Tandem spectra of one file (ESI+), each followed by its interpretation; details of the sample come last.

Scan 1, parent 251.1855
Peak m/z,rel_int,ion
57.0340,6,C3H5O+
59.0496,100,C3H7O+
60.0529,4,
99.0441,4,
117.0912,14,C6H13O2+
154.1229,4,
166.1227,4,
172.1333,5,
Annotation: Ion C12H27O5+, likely [M+H]+ of C12H26O5; structure open. Likely class: Organooxygen compounds. Estimated probability 0.97. RT 2.8 min.
Chance of each structure for C12H26O5 [M+H]+: Tetrapropylene glycol, CC(O)COC(C)COC(C)COC(C)CO, p=0.48; CC(O)COCC(C)OC(C)COCC(C)O, p=0.05; 1-[2-[2-(2-hydroxypropoxy)propoxy]propoxy]propan-2-ol, CC(O)COCC(C)OCC(C)OCC(C)O, p=0.04; CC(O)COC(C)COCC(C)OCC(C)O, p=0.04; none of these, p=0.39

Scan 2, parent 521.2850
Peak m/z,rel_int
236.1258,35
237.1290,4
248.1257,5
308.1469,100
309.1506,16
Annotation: Unassigned. RT 2.9 min.

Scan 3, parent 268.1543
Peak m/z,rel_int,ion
97.0285,21,C5H5O2+
138.1281,5,C9H16N+
154.1228,45,C9H16NO+
155.1261,5,
166.1228,100,C10H16NO+
167.1261,12,
232.1333,7,C14H18NO2+ (2 H2O lost)
250.1438,99,C14H20NO3+ (H2O lost)
251.1473,16,
268.1539,30,C14H22NO4+ precursor
Annotation: Composition C14H22NO4+; not identified further. Estimated probability 0.99. RT 2.9 min.

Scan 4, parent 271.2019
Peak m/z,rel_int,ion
55.0548,8,C4H7+
72.0811,100,C4H10N+
83.0493,10,C5H7O+
154.1229,69,C9H16NO+
155.1261,13,
172.1334,40,C9H18NO2+ (C5H9NO lost)
173.1374,6,
236.1647,22,C14H22NO2+ (H2O + NH3 lost)
253.1912,22,C14H25N2O2+ (H2O lost)
271.2016,43,C14H27N2O3+ precursor
Annotation: Ion C14H27N2O3+, likely [M+H]+ of C14H26N2O3; structure open. Likely class: Carboxylic acids and derivatives. Estimated probability 0.95. RT 2.8 min.
Chance of each structure for C14H26N2O3 [M+H]+: CC(C)C(N)C(=O)NCC1(CC(=O)O)CCCCC1, p=0.30; none of these, p=0.70

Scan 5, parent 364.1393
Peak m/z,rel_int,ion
107.0493,32,C7H7O+
123.0443,9,C7H7O2+
205.0500,19,C11H9O4+
241.0860,48,C15H13O3+
242.0891,7,
283.0966,82,C17H15O4+ (CH7NO3 lost)
284.0999,21,
301.1071,100,C17H17O5+ (CH5NO2 lost)
302.1106,22,
311.0917,21,C18H15O5+ (2 H2O + NH3 lost)
Annotation: Ion C18H22NO7+, likely [M+NH4]+ of C18H18O7; structure open. Estimated probability 0.99. RT 2.9 min.

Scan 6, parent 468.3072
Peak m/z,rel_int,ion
89.0598,17,
109.1015,11,C8H13+
110.0714,87,C5H8N3+
156.0768,63,C6H10N3O2+
180.1026,11,C10H14NO2+
185.0968,21,C13H13O+
211.1120,9,C15H15O+
237.1278,13,C17H17O+
422.3020,15,C23H40N3O4+ (CH2O2 lost)
468.3069,100,C24H42N3O6+ precursor
Annotation: Tentative composition C24H42N3O6+. Likely class: Carboxylic acids and derivatives. Estimated probability 0.83. RT 3.3 min.

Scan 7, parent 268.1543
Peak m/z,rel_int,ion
154.1229,15,C9H16NO+
180.1385,100,C11H18NO+ (C3H4O3 lost)
181.1419,13,
183.1020,5,C10H15O3+ (C4H7NO lost)
222.1490,88,C13H20NO2+ (CH2O2 lost)
223.1524,13,
233.1536,4,
250.1438,66,C14H20NO3+ (H2O lost)
251.1472,13,
268.1541,18,C14H22NO4+ precursor
Annotation: Ion C14H22NO4+, likely [M+H]+ of C14H21NO4; structure open. Likely class: Carboxylic acids and derivatives. Estimated probability 0.94. RT 3.3 min.

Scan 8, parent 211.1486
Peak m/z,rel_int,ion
81.0701,19,C6H9+
105.0700,19,C8H9+
119.0857,16,C9H11+ (C7H8 lost)
126.0917,18,
143.0858,16,C11H11+ (C5H8 lost)
149.0600,21,
155.0857,100,C12H11+ (C4H8 lost)
157.1015,17,C12H13+ (C4H6 lost)
169.1013,60,C13H13+ (C3H6 lost)
211.1484,69,C16H19+ precursor
Annotation: Composition C16H19+; not identified further. Estimated probability 0.99. RT 3.1 min.

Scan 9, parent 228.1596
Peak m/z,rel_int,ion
95.0492,7,C6H7O+
105.0337,18,C7H5O+
111.0443,4,
149.0600,67,
150.0633,7,
154.1228,100,C9H16NO+ (C3H6O2 lost)
155.1261,10,
210.1492,18,C12H20NO2+ (H2O lost)
Annotation: Composition C12H22NO3+; not identified further. Estimated probability 0.98. RT 3.3 min.

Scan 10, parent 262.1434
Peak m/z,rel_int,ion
55.0183,7,C3H3O+
85.0285,7,C4H5O2+
109.0285,12,C6H5O2+
119.0856,8,C9H11+
121.1015,9,C9H13+
135.0807,6,C9H11O+
137.0963,6,C9H13O+
166.1228,10,C10H16NO+ (C5H4O2 lost)
178.1228,7,C11H16NO+ (C4H4O2 lost)
262.1439,100,C15H20NO3+ precursor
Annotation: Tentative composition C15H20NO3+. Estimated probability 0.59. RT 2.7 min.

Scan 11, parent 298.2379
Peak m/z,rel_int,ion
95.0856,9,C7H11+
107.0493,17,C7H7O+
109.1014,8,C8H13+
144.1386,9,C8H18NO+
154.1228,47,C9H16NO+
166.1228,10,C10H16NO+
262.2167,8,C17H28NO+ (2 H2O lost)
280.2272,64,C17H30NO2+ (H2O lost)
281.2307,15,
298.2378,100,C17H32NO3+ precursor
Annotation: Ion C17H32NO3+, likely [M+H]+ of C17H31NO3; structure open. Estimated probability 0.92. RT 3.3 min.

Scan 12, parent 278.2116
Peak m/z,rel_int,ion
95.0855,3,C7H11+
107.0857,10,C8H11+
109.1015,2,C8H13+
124.1124,2,C8H14N+
152.1072,5,C9H14NO+
154.1228,13,C9H16NO+
170.1178,3,C9H16NO2+
260.2006,2,C17H26NO+ (H2O lost)
262.1414,4,
278.2115,100,C17H28NO2+ precursor
Annotation: Composition C17H28NO2+; not identified further. Estimated probability 1.00. RT 3.3 min.

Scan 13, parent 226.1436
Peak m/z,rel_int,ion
81.0701,15,C6H9+
93.0700,21,C7H9+
109.1014,25,C8H13+
121.1014,39,C9H13+
123.0807,18,C8H11O+
166.1229,18,C10H16NO+ (C2H4O2 lost)
180.1386,17,C11H18NO+ (CH2O2 lost)
208.1335,100,C12H18NO2+ (H2O lost)
209.1372,14,
226.1432,33,C12H20NO3+ precursor
Annotation: Composition C12H20NO3+; not identified further. Estimated probability 0.98. RT 3.1 min.

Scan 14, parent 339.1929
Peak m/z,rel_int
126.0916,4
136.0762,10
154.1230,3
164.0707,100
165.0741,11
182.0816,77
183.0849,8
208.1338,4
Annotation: Unknown. RT 3.1 min.

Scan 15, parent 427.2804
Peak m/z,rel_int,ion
154.1228,100,C9H16NO+
155.1260,10,
196.1337,7,C11H18NO2+
214.1440,30,C11H20NO3+
215.1473,4,
Annotation: Composition C22H39N2O6+; not identified further. Estimated probability 0.99. RT 2.9 min.
Chance of each structure for C11H19NO3 [2M+H]+: 2-[1-(acetamidomethyl)cyclohexyl]acetic acid, CC(=O)NCC1(CC(=O)O)CCCCC1, p=0.30; none of these, p=0.70

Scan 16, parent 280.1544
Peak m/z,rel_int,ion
97.0285,19,C5H5O2+
138.1280,6,C9H16N+
154.1229,15,C9H16NO+
166.1228,100,C10H16NO+
167.1261,12,
245.1384,6,
250.1439,11,C14H20NO3+ (CH2O lost)
262.1438,39,C15H20NO3+ (H2O lost)
263.1486,6,
280.1541,45,C15H22NO4+ precursor
Annotation: Composition C15H22NO4+; not identified further. Estimated probability 0.99. RT 2.7 min.

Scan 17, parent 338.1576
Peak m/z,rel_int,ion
176.1045,1,C9H15NNaO+
185.0425,2,C6H10NaO5+
248.1257,13,C12H19NNaO3+ (C3H6O3 lost)
249.1292,2,
278.1364,2,C13H21NNaO4+ (C2H4O2 lost)
302.1363,3,
320.1469,2,C15H23NNaO5+ (H2O lost)
338.1574,100,C15H25NNaO6+ precursor
Annotation: Ion C15H25NNaO6+, likely [M+Na]+ of C15H25NO6; structure open. Estimated probability 0.98. RT 2.7 min.

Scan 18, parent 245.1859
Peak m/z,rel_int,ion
86.0965,100,C5H12N+
97.1013,22,C7H13+
107.0856,8,C8H11+
124.0873,11,
125.0964,26,C8H13O+
171.1017,6,C9H15O3+ (C3H10N2 lost)
189.1126,15,
193.1228,10,
211.1332,19,
227.1279,7,
Annotation: Ion C12H25N2O3+, likely [M+H]+ of C12H24N2O3; structure open. Likely class: Carboxylic acids and derivatives. Estimated probability 0.99. RT 2.8 min.
Chance of each structure for C12H24N2O3 [M+H]+: Leucylleucine, CC(C)CC(N)C(=O)NC(CC(C)C)C(=O)O, p=0.08; H-Leu-Ile-OH, CCC(C)C(NC(=O)C(N)CC(C)C)C(=O)O, p=0.07; Isoleucylisoleucine, CCC(C)C(N)C(=O)NC(C(=O)O)C(C)CC, p=0.04; none of these, p=0.81

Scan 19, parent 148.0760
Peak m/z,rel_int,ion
84.0446,5,C4H6NO+ (C5H4 lost)
93.0700,3,C7H9+ (C2HNO lost)
102.0551,3,
103.0543,4,C8H7+ (CH3NO lost)
105.0337,8,C7H5O+ (C2H5N lost)
107.0857,2,
120.0811,7,C8H10N+ (CO lost)
130.0655,11,C9H8N+ (H2O lost)
133.0527,3,C8H7NO+•
148.0760,100,C9H10NO+ precursor
Annotation: Ion C9H10NO+, likely [M+H]+ of C9H9NO; structure open. Estimated probability 0.96. RT 3.0 min.
Chance of each structure for C9H9NO [M+H]+: 3-methyl-2-oxindole, CC1C(O)=Nc2ccccc21, p=0.12; none of these, p=0.88

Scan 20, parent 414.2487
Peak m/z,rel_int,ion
89.0599,13,C4H9O2+
125.0964,12,C8H13O+
154.1227,13,C9H16NO+
180.1385,72,C11H18NO+
182.1180,100,C10H16NO2+
183.1217,11,
210.1129,89,C11H16NO3+
211.1163,11,
228.1231,47,C11H18NO4+
414.2491,58,C21H36NO7+ precursor
Annotation: The ion is best explained as C21H36NO7+. RT 3.3 min.
